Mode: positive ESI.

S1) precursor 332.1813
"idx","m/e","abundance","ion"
"1","90.9377","8",""
"2","173.0914","11","C7H13N2O3+ (C7H13NO3 lost)"
"3","187.1072","57","C8H15N2O3+ (C6H11NO3 lost)"
"4","190.9628","9",""
"5","190.9836","11",""
"6","191.0012","11",""
"7","200.7777","8",""
"8","201.0864","13","C8H13N2O4+ (C6H13NO2 lost)"
"9","215.1022","100","C9H15N2O4+ (C5H11NO2 lost)"
"10","314.1703","19","C14H24N3O5+ (H2O lost)"
Annotation: Ion formula C14H26N3O6+; adduct and structure open. Confidence 0.92. RT 248 s.

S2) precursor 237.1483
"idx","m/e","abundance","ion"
"1","90.9621","10",""
"2","90.9689","9",""
"3","91.0124","8",""
"4","91.0572","8",""
"5","181.0845","8","C10H13O3+ (C4H8 lost)"
"6","189.8413","9",""
"7","191.1423","13","C13H19O+ (CH2O2 lost)"
"8","193.1578","14","C13H21O+ (CO2 lost)"
"9","195.1373","100","C12H19O2+ (C2H2O lost)"
"10","200.7754","8",""
Annotation: Ion formula C14H21O3+; adduct and structure open. Confidence 0.99. RT 502 s.

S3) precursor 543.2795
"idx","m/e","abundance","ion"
"1","189.8345","11",""
"2","200.7752","11",""
"3","271.2054","13","C19H27O+"
"4","313.2168","15",""
"5","331.2260","100","C21H31O3+"
"6","349.2374","31","C21H33O4+ (C6H10O7 lost)"
"7","467.2494","22",""
"8","489.2462","24","C27H37O8+ (3 H2O lost)"
"9","507.2569","42","C27H39O9+ (2 H2O lost)"
"10","525.2684","39","C27H41O10+ (H2O lost)"
Annotation: Ion formula C27H43O11+; adduct and structure open. Confidence 0.99. RT 419 s.
Chance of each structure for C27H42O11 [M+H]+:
  Cortolone-3-glucuronide, CC12CC(OC3OC(C(=O)O)C(O)C(O)C3O)CCC1CCC1C2C(=O)CC2(C)C1CCC2(O)C(O)CO (28%)
  CC12CCC(OC3OC(C(=O)O)C(O)C(O)C3O)CC1CCC1C2C(=O)CC2(C)C1CCC2(O)C(O)CO (17%)
  not listed (55%)

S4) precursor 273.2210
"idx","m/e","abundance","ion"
"1","90.9578","12",""
"2","91.0011","10",""
"3","91.0650","10",""
"4","127.0679","8",""
"5","127.0844","9",""
"6","173.0669","11",""
"7","189.8152","10",""
"8","189.9118","9",""
"9","200.7798","8",""
"10","255.2101","100","C19H27+ (H2O lost)"
Annotation: Ion formula C19H29O+; adduct and structure open. Confidence 0.91. RT 556 s.

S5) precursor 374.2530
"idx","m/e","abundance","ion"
"1","90.9231","4",""
"2","90.9400","4",""
"3","149.1322","13","C11H17+"
"4","159.1164","4","C12H15+"
"5","167.1427","16","C11H19O+"
"6","195.1381","5","C12H19O2+ (C7H17NO4 lost)"
"7","213.1479","100","C12H21O3+ (C7H15NO3 lost)"
"8","231.1586","53","C12H23O4+ (C7H13NO2 lost)"
"9","297.1691","36","C16H25O5+ (C3H11NO lost)"
"10","315.1796","10","C16H27O6+ (C3H9N lost)"
Annotation: Ion formula C19H36NO6+; adduct and structure open. Confidence 1.00. RT 424 s.

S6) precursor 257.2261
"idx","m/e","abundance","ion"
"1","121.1008","23","C9H13+ (C10H16 lost)"
"2","133.1008","17","C10H13+ (C9H16 lost)"
"3","135.1164","50","C10H15+ (C9H14 lost)"
"4","147.1164","82","C11H15+ (C8H14 lost)"
"5","149.1321","46","C11H17+ (C8H12 lost)"
"6","161.1320","100","C12H17+ (C7H12 lost)"
"7","175.1477","95","C13H19+ (C6H10 lost)"
"8","187.1478","20","C14H19+ (C5H10 lost)"
"9","189.1632","15","C14H21+ (C5H8 lost)"
"10","201.1632","38","C15H21+ (C4H8 lost)"
Annotation: Ion formula C19H29+; adduct and structure open. Confidence 1.00. RT 509 s.
Chance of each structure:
  Androstane-3,17-diol, CC12CCC3C(CCC4CC(O)CCC43C)C1CCC2O as [M+H-2H2O]+ (17%)
  CC12CCCC1C1CC=C3CC(O)CCC3(C)C1CC2 as [M+H-H2O]+ (9%)
  CC12CCCC=C1CCC1C2CCC2(C)C(O)CCC12 as [M+H-H2O]+ (9%)
  not listed (65%)

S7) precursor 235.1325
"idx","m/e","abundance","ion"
"1","90.9745","17",""
"2","90.9999","12",""
"3","127.0560","12",""
"4","143.0286","12",""
"5","179.0698","100","C10H11O3+ (C4H8 lost)"
"6","179.1064","17","C11H15O2+ (C3H4O lost)"
"7","189.7819","13",""
"8","189.8572","14",""
"9","200.7771","14",""
"10","217.1219","45","C14H17O2+ (H2O lost)"
Annotation: Ion formula C14H19O3+; adduct and structure open. Confidence 0.98. RT 596 s.

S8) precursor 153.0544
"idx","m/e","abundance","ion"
"1","90.9459","5",""
"2","90.9585","6",""
"3","90.9721","4",""
"4","90.9838","4",""
"5","90.9933","5",""
"6","91.0197","4",""
"7","91.0844","5",""
"8","93.0332","6","C6H5O+ (C2H4O2 lost)"
"9","125.0593","100","C7H9O2+ (CO lost)"
"10","127.0743","6",""
Annotation: Ion formula C8H9O3+; adduct and structure open. Confidence 1.00. RT 259 s.
Chance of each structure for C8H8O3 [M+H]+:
  Vanillin, COc1cc(C=O)ccc1O (24%)
  not listed (76%)

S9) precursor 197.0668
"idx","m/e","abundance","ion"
"1","90.9181","5",""
"2","90.9753","5",""
"3","91.0033","5",""
"4","91.0125","4",""
"5","126.9875","4",""
"6","127.0866","9",""
"7","140.0452","7","C5H6N3O2+ (C2H3NO lost)"
"8","169.0716","100","C6H9N4O2+ (CO lost)"
"9","189.8513","6",""
"10","191.7721","6",""
Annotation: C7H9N4O3+; most likely C7H8N4O3 as [M+H]+. No structure assigned. Confidence 0.96. RT 152 s.
Chance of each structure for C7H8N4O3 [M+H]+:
  1,3-dimethyluric acid, Cn1c(=O)c2[nH]c(=O)[nH]c2n(C)c1=O (49%)
  1,7-dimethyluric acid, Cn1c(=O)[nH]c2[nH]c(=O)n(C)c2c1=O (6%)
  6,8-dihydroxy-3,7-dimethylpurin-2-one, Cn1c(=O)[nH]c(=O)c2c1[nH]c(=O)n2C (5%)
  not listed (40%)

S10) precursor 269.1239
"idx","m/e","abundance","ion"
"1","90.9134","13",""
"2","110.0709","21","C5H8N3+ (C6H9NO4 lost)"
"3","122.0710","14","C6H8N3+ (C5H9NO4 lost)"
"4","126.9983","13",""
"5","156.0761","100","C6H10N3O2+ (C5H7NO2 lost)"
"6","169.0583","15",""
"7","223.1186","30","C10H15N4O2+ (CH2O2 lost)"
"8","250.9341","18",""
"9","251.1129","54","C11H15N4O3+ (H2O lost)"
"10","252.0468","34",""
Annotation: C11H17N4O4+; most likely C11H16N4O4 as [M+H]+. No structure assigned. Confidence 0.96. RT 61 s.
Chance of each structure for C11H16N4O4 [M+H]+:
  N-Acetyl-L-carnosine, CC(=O)NCCC(=O)NC(Cc1cnc[nH]1)C(=O)O (31%)
  Hydroxyprolyl-Histidine, O=C(O)C(Cc1cnc[nH]1)NC(=O)C1CC(O)CN1 (22%)
  not listed (47%)

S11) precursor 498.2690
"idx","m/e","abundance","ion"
"1","251.1788","7","C19H23+"
"2","269.1895","13","C19H25O+"
"3","287.2001","100","C19H27O2+"
"4","305.2106","27","C19H29O3+ (C6H11NO6 lost)"
"5","427.2106","4",""
"6","445.2214","8","C25H33O7+ (2 H2O + NH3 lost)"
"7","463.2315","29","C25H35O8+ (H2O + NH3 lost)"
"8","467.2457","2",""
"9","481.2432","3",""
Annotation: C25H40NO9+; most likely C25H36O9 as [M+NH4]+. No structure assigned. Class: Steroids and steroid derivatives. Confidence 0.98. RT 460 s.
Chance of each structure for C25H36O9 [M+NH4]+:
  11-Oxo-androsterone glucuronide, CC12CC(=O)C3C(CCC4CC(OC5OC(C(=O)O)C(O)C(O)C5O)CCC43C)C1CCC2=O (31%)
  not listed (69%)

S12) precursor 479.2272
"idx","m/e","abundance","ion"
"1","200.7685","3",""
"2","239.1786","11","C18H23+"
"3","257.1892","48","C18H25O+"
"4","267.1724","3",""
"5","285.1841","38","C19H25O2+ (C6H10O7 lost)"
"6","303.1949","100","C19H27O3+ (C6H8O6 lost)"
"7","433.2208","17","C24H33O7+ (CH2O2 lost)"
"8","443.2049","6","C25H31O7+ (2 H2O lost)"
"9","461.2169","5","C25H33O8+ (H2O lost)"
"10","467.2309","5",""
Annotation: Ion formula C25H35O9+; adduct and structure open. Confidence 0.99. RT 415 s.
Chance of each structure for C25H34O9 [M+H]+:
  4-Hadg, CC12CCC3C(CCC4=C(OC5OC(C(=O)O)C(O)C(O)C5O)C(=O)CCC43C)C1CCC2=O (20%)
  not listed (80%)

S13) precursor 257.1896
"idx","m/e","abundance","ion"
"1","90.9126","9",""
"2","90.9257","8",""
"3","90.9543","9",""
"4","126.9662","8",""
"5","159.1163","18","C12H15+ (C6H10O lost)"
"6","189.8166","9",""
"7","197.1320","28","C15H17+ (C3H8O lost)"
"8","199.1474","17","C15H19+ (C3H6O lost)"
"9","200.7671","9",""
"10","239.1786","100","C18H23+ (H2O lost)"
Annotation: Ion formula C18H25O+; adduct and structure open. Confidence 0.97. RT 416 s.
Chance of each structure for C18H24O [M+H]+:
  CC12CCC3C4=C(CC=CC4)CCC3C1CCC2=O (13%)
  CC12CCC3C(C=C4C=CCCC43C)C1CCC2=O (10%)
  not listed (77%)

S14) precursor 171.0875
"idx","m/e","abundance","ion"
"1","90.9022","16",""
"2","90.9180","17",""
"3","90.9462","12",""
"4","90.9521","10",""
"5","90.9704","11",""
"6","91.0033","10",""
"7","126.9629","10",""
"8","127.0214","11",""
"9","143.0226","11",""
"10","156.0637","100","C5H8N4O2+•"
Annotation: Ion formula C6H11N4O2+; adduct and structure open. Confidence 0.93. RT 82 s.

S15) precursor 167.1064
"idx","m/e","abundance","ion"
"1","90.9485","3",""
"2","91.0110","2",""
"3","93.0694","3",""
"4","107.0852","16","C8H11+ (C2H4O2 lost)"
"5","119.0854","2",""
"6","121.1008","100","C9H13+ (CH2O2 lost)"
"7","123.0804","3",""
"8","131.0850","12","C10H11+ (2 H2O lost)"
"9","139.1114","3",""
"10","149.0957","53","C10H13O+ (H2O lost)"
Annotation: C10H15O2+; most likely C10H14O2 as [M+H]+. No structure assigned. Confidence 0.97. RT 406 s.

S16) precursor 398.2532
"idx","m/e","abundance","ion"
"1","131.0851","12","C10H11+"
"2","135.0800","9","C9H11O+"
"3","141.0696","8","C11H9+"
"4","173.1321","83","C13H17+"
"5","183.1163","34","C14H15+"
"6","191.1427","11","C13H19O+"
"7","201.1270","100","C14H17O+ (C7H19NO5 lost)"
"8","219.1374","86","C14H19O2+ (C7H17NO4 lost)"
"9","237.1478","46","C14H21O3+ (C7H15NO3 lost)"
"10","255.1582","8","C14H23O4+ (C7H13NO2 lost)"
Annotation: Ion formula C21H36NO6+; adduct and structure open. Class: Fatty Acyls. Confidence 0.98. RT 430 s.

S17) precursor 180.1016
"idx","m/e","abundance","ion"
"1","90.9146","12",""
"2","90.9333","9",""
"3","90.9672","10",""
"4","105.0330","51","C7H5O+ (C3H9NO lost)"
"5","120.0802","66","C8H10N+ (C2H4O2 lost)"
"6","121.0879","13","C8H11N+•"
"7","136.1117","27","C9H14N+ (CO2 lost)"
"8","138.0908","100","C8H12NO+ (C2H2O lost)"
"9","162.0548","10",""
"10","162.0907","63","C10H12NO+ (H2O lost)"
Annotation: C10H14NO2+; most likely C10H13NO2 as [M+H]+. No structure assigned. Confidence 0.98. RT 411 s.
Chance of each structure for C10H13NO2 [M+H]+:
  phenacetin, CCOc1ccc(NC(C)=O)cc1 (10%)
  not listed (90%)

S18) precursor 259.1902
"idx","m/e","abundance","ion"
"1","90.9276","12",""
"2","90.9481","10",""
"3","90.9541","14",""
"4","90.9715","11",""
"5","90.9983","11",""
"6","91.0279","10",""
"7","143.0325","10",""
"8","200.7763","11",""
"9","223.1687","100","C14H23O2+ (2 H2O lost)"
"10","241.1793","39","C14H25O3+ (H2O lost)"
Annotation: Ion formula C14H27O4+; adduct and structure open. Confidence 0.92. RT 431 s.
Chance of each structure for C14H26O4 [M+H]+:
  Ochracine B, CC(O)C1(O)CCC(C)(C)C(=CCC(O)CO)C1 (4%)
  CCC(O)(CC)C1(C)CCC(C(=O)O)C(C)(C)O1 (3%)
  not listed (93%)

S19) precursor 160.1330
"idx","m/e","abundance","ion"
"1","90.9654","7",""
"2","90.9795","4",""
"3","90.9996","4",""
"4","91.0150","5",""
"5","91.0587","5",""
"6","91.0838","4",""
"7","114.1273","100","C7H16N+ (CH2O2 lost)"
"8","127.0490","4",""
"9","127.0710","3",""
"10","143.0161","4",""
Annotation: Ion formula C8H18NO2+; adduct and structure open. Class: Carboxylic acids and derivatives. Confidence 1.00. RT 463 s.

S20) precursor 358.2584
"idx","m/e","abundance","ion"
"1","85.0280","4",""
"2","95.0851","23","C7H11+"
"3","137.1321","94","C10H17+"
"4","145.0490","8","C6H9O4+"
"5","155.1426","67","C10H19O+"
"6","161.1318","6","C12H17+ (C7H19NO5 lost)"
"7","179.1425","8","C12H19O+ (C7H17NO4 lost)"
"8","197.1528","16","C12H21O2+ (C7H15NO3 lost)"
"9","215.1638","13","C12H23O3+ (C7H13NO2 lost)"
"10","299.1846","100","C16H27O5+ (C3H9N lost)"
Annotation: Ion formula C19H36NO5+; adduct and structure open. Confidence 0.99. RT 485 s.

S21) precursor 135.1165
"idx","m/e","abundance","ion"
"1","70.9211","16",""
"2","90.9416","17",""
"3","90.9468","16",""
"4","90.9548","23",""
"5","90.9665","19",""
"6","90.9739","16",""
"7","90.9965","18",""
"8","93.0695","61","C7H9+ (C3H6 lost)"
"9","107.0851","100","C8H11+ (C2H4 lost)"
"10","127.0925","16",""
Annotation: Ion formula C10H15+; adduct and structure open. Confidence 0.98. RT 446 s.

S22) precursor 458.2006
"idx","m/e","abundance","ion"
"1","127.0690","3",""
"2","151.0749","17","C9H11O2+"
"3","189.8076","4",""
"4","200.7716","3",""
"5","229.1217","4",""
"6","247.1324","69","C15H19O3+"
"7","265.1429","100","C15H21O4+ (C6H11NO6 lost)"
"8","282.1705","3",""
"9","343.2734","4",""
"10","405.1526","3",""
Annotation: C21H32NO10+; most likely C21H28O10 as [M+NH4]+. No structure assigned. Class: Organooxygen compounds. Confidence 0.95. RT 359 s.
Chance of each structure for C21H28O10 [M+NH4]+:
  gamma-CEHC glucuronide, Cc1c(OC2OC(C(=O)O)C(O)C(O)C2O)cc2c(c1C)OC(C)(CCC(=O)O)CC2 (11%)
  not listed (89%)

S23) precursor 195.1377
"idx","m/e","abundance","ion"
"1","83.0488","13","C5H7O+ (C7H12O lost)"
"2","90.9454","13",""
"3","93.0696","11","C7H9+ (C5H10O2 lost)"
"4","97.0044","12",""
"5","111.0436","23","C6H7O2+ (C6H12 lost)"
"6","135.1163","100","C10H15+ (C2H4O2 lost)"
"7","149.1319","28","C11H17+ (CH2O2 lost)"
"8","159.1164","28","C12H15+ (2 H2O lost)"
"9","167.1426","24","C11H19O+ (CO lost)"
"10","177.1268","87","C12H17O+ (H2O lost)"
Annotation: Ion formula C12H19O2+; adduct and structure open. Confidence 1.00. RT 442 s.

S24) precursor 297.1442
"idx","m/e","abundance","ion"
"1","90.9790","4",""
"2","150.0908","21","C9H12NO+ (C5H9NO4 lost)"
"3","167.1170","4",""
"4","192.1015","12","C11H14NO2+ (C3H7NO3 lost)"
"5","195.1125","10","C10H15N2O2+ (C4H6O3 lost)"
"6","209.1279","31","C11H17N2O2+ (C3H4O3 lost)"
"7","219.1119","7","C12H15N2O2+ (C2H6O3 lost)"
"8","237.1228","65","C12H17N2O3+ (C2H4O2 lost)"
"9","255.1333","100","C12H19N2O4+ (C2H2O lost)"
"10","279.1332","28","C14H19N2O4+ (H2O lost)"
Annotation: C14H21N2O5+; most likely C14H20N2O5 as [M+H]+. No structure assigned. Class: Carboxylic acids and derivatives. Confidence 0.95. RT 326 s.

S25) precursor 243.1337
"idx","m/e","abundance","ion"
"1","90.9741","11",""
"2","90.9806","9",""
"3","90.9949","13",""
"4","129.0654","22","C5H9N2O2+ (C6H10O2 lost)"
"5","130.0493","67","C5H8NO3+ (C6H11NO lost)"
"6","191.7731","10",""
"7","197.1277","13","C10H17N2O2+ (CH2O2 lost)"
"8","215.1178","10",""
"9","225.1227","42","C11H17N2O3+ (H2O lost)"
"10","226.1068","100","C11H16NO4+ (NH3 lost)"
Annotation: Ion formula C11H19N2O4+; adduct and structure open. Confidence 0.99. RT 298 s.

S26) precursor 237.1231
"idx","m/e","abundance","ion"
"1","90.9940","23",""
"2","91.0053","20",""
"3","91.0440","18",""
"4","134.0959","50","C9H12N+ (C3H5NO3 lost)"
"5","148.1115","73","C10H14N+ (C2H3NO3 lost)"
"6","175.1225","100","C11H15N2+ (CH2O3 lost)"
"7","176.1066","30","C11H14NO+ (CH3NO2 lost)"
"8","189.9055","21",""
"9","209.1281","26","C11H17N2O2+ (CO lost)"
"10","219.1123","36","C12H15N2O2+ (H2O lost)"
Annotation: Ion formula C12H17N2O3+; adduct and structure open. Confidence 0.95. RT 310 s.
Chance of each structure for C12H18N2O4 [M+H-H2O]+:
  pyrraline, NC(CCCCn1c(C=O)ccc1CO)C(=O)O (30%)
  not listed (70%)

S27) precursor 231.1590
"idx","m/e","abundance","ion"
"1","90.9918","4",""
"2","91.0168","5",""
"3","91.0231","6",""
"4","149.1320","100","C11H17+ (CH6O4 lost)"
"5","159.1165","4","C12H15+ (H8O4 lost)"
"6","167.1429","9","C11H19O+ (CH2O2 + H2O lost)"
"7","177.1268","26","C12H17O+ (3 H2O lost)"
"8","189.8773","4",""
"9","195.1374","80","C12H19O2+ (2 H2O lost)"
"10","213.1480","62","C12H21O3+ (H2O lost)"
Annotation: C12H23O4+; most likely C12H22O4 as [M+H]+. No structure assigned. Confidence 0.97. RT 385 s.

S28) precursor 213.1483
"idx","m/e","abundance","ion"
"1","90.9327","3",""
"2","90.9583","3",""
"3","90.9641","3",""
"4","91.0153","3",""
"5","133.1005","4","C10H13+ (C2H8O3 lost)"
"6","135.1163","36","C10H15+ (C2H6O3 lost)"
"7","153.1269","7","C10H17O+ (C2H4O2 lost)"
"8","177.1270","13","C12H17O+ (2 H2O lost)"
"9","195.1374","100","C12H19O2+ (H2O lost)"
"10","200.7781","3",""
Annotation: C12H21O3+; most likely C12H20O3 as [M+H]+. No structure assigned. Confidence 0.93. RT 440 s.
Chance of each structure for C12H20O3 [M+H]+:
  cucurbic acid, CCC=CCC1C(O)CCC1CC(=O)O (26%)
  not listed (74%)

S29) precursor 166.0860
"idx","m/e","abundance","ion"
"1","90.8896","6",""
"2","90.8966","4",""
"3","90.9161","5",""
"4","90.9332","4",""
"5","90.9423","4",""
"6","90.9498","7",""
"7","120.0803","100","C8H10N+ (CH2O2 lost)"
"8","126.9814","4",""
"9","127.0044","4",""
"10","127.0596","4",""
Annotation: C9H12NO2+; most likely C9H11NO2 as [M+H]+. No structure assigned. Confidence 0.98. RT 131 s.
Chance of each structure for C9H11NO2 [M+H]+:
  Phenylalanine, NC(Cc1ccccc1)C(=O)O (32%)
  not listed (68%)

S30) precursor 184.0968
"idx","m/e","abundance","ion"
"1","70.9211","9",""
"2","90.9147","17",""
"3","90.9286","11",""
"4","90.9338","10",""
"5","90.9622","10",""
"6","90.9850","9",""
"7","91.0077","11",""
"8","126.9685","9",""
"9","156.0809","18",""
"10","156.1015","100","C8H14NO2+ (CO lost)"
Annotation: Ion formula C9H14NO3+; adduct and structure open. Confidence 0.94. RT 116 s.

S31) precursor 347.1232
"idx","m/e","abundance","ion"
"1","182.0806","37","C9H12NO3+ (C8H7NO3 lost)"
"2","268.0966","37","C16H14NO3+ (CH5NO3 lost)"
"3","269.0915","41","C15H13N2O3+ (C2H6O3 lost)"
"4","284.0912","21","C16H14NO4+ (CH5NO2 lost)"
"5","286.1067","57","C16H16NO4+ (CH3NO2 lost)"
"6","287.1021","61","C15H15N2O4+ (C2H4O2 lost)"
"7","301.1174","100","C16H17N2O4+ (CH2O2 lost)"
"8","311.1019","54","C17H15N2O4+ (2 H2O lost)"
"9","319.1283","18","C16H19N2O5+ (CO lost)"
"10","329.1123","74","C17H17N2O5+ (H2O lost)"
Annotation: C17H19N2O6+; most likely C17H18N2O6 as [M+H]+. No structure assigned. Confidence 0.77. RT 296 s.

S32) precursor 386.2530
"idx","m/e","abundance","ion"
"1","127.0217","9",""
"2","161.1321","100","C12H17+"
"3","171.1163","17","C13H15+"
"4","179.1427","86","C12H19O+"
"5","189.1269","29","C13H17O+ (C7H19NO5 lost)"
"6","207.1374","66","C13H19O2+ (C7H17NO4 lost)"
"7","225.1478","16","C13H21O3+ (C7H15NO3 lost)"
"8","281.1745","46","C16H25O4+ (C4H11NO2 lost)"
"9","309.1691","32","C17H25O5+ (C3H11NO lost)"
"10","343.2837","9",""
Annotation: Ion formula C20H36NO6+; adduct and structure open. Confidence 0.99. RT 426 s.

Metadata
Sample origin: Homo sapiens
Mass spectrometer: LTQ Orbitrap
Time: 30 min
Method: positive ionization, DDA, LTQ Orbitrap
Material: urine
Treatment: bilberry (Vaccinium myrtillus) supplement
Study: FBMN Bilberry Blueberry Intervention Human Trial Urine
